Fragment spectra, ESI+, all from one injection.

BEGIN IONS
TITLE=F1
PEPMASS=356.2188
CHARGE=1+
84.044 3
86.097 62 C5H12N+
132.102 100 C6H14NO2+
133.105 7
141.066 2
197.129 32 C10H17N2O2+ (C7H13NO3 lost)
198.131 2
225.125 11
310.212 3
356.221 5 precursor
END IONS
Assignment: Composition C17H30N3O5+; not identified further. RT 226 s.

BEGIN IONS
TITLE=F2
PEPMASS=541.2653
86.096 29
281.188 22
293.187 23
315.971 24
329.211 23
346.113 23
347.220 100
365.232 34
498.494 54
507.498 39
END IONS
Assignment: Unknown. RT 270 s.

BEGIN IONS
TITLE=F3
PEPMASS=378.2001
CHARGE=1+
87.054 19
120.082 86 C8H10N+
155.081 30 C7H11N2O2+
166.088 37
201.126 65 C12H18NaO+ (C5H11N3O4 lost)
229.118 57 C10H17N2O4+ (C7H12NNaO lost)
269.123 24
270.111 15
371.173 19
378.202 100 precursor
END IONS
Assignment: Composition C17H29N3NaO5+; not identified further. Another ion of the same compound would help confirm this. RT 224 s.

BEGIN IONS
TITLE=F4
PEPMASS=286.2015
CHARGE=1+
83.086 1
85.028 43 C4H5O2+
86.033 2
97.101 2 C7H13+ (C8H15NO4 lost)
125.096 1
144.102 2 C7H14NO2+ (C8H14O2 lost)
227.129 12
228.131 2
286.202 100 precursor
END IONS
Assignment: Composition C15H28NO4+; not identified further. Class: Fatty Acyls. RT 230 s.

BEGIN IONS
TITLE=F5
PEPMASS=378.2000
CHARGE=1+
120.080 47 C8H10N+
166.086 23 C9H12NO2+
201.123 77 C9H17N2O3+ (C8H12NNaO2 lost)
229.119 62
265.117 14 C11H18N2NaO4+ (C6H11NO lost)
269.124 26
274.119 14
328.188 12
371.173 24
378.201 100 precursor
END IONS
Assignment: Composition C17H29N3NaO5+; not identified further. Another ion of the same compound would help confirm this. RT 225 s.

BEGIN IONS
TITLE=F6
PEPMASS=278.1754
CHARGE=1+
119.073 7
120.081 11 C8H10N+ (C8H14O3 lost)
130.065 5 C9H8N+ (C7H16O3 lost)
131.049 3
143.074 3
166.087 4
214.157 5
232.171 100 C15H22NO+ (CH2O2 lost)
233.174 26
278.175 48 precursor
END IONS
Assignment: Likely formula C16H23NO3 ([M+H]+, ion C16H24NO3+). Class: Carboxylic acids and derivatives. RT 248 s.
Chance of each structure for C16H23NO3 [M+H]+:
- CCCCCC(=O)CNC(Cc1ccccc1)C(=O)O (in silico) (18%)
- none of these (82%)

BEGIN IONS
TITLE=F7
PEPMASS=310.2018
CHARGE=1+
85.028 58 C4H5O2+
93.069 5 C7H9+
111.045 2
121.102 7 C9H13+ (C8H15NO4 lost)
131.085 1
144.102 2
149.098 5
251.128 10 C14H19O4+ (C3H9N lost)
252.134 3
310.202 100 precursor
END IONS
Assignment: [M+H]+ of CAR 10:3, C17H27NO4 (rule-based lipid annotation). RT 272 s.

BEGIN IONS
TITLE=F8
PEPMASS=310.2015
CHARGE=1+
79.054 2 C6H7+
85.029 37 C4H5O2+
93.069 2
121.101 5 C9H13+ (C8H15NO4 lost)
144.102 2 C7H14NO2+ (C10H14O2 lost)
149.097 4
167.106 2 C10H15O2+ (C7H13NO2 lost)
251.129 10 C14H19O4+ (C3H9N lost)
252.128 2
310.202 100 precursor
END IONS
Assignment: [M+H]+ of CAR 10:3, C17H27NO4 (rule-based lipid annotation). The chain is known only by its carbons and double bonds. RT 271 s.

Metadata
Sample origin: Homo sapiens
Instrument: maXis 4G
Preparation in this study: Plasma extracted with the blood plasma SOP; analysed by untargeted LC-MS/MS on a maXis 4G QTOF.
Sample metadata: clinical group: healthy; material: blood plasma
Data set: Nobel twin study blood plasma
MassIVE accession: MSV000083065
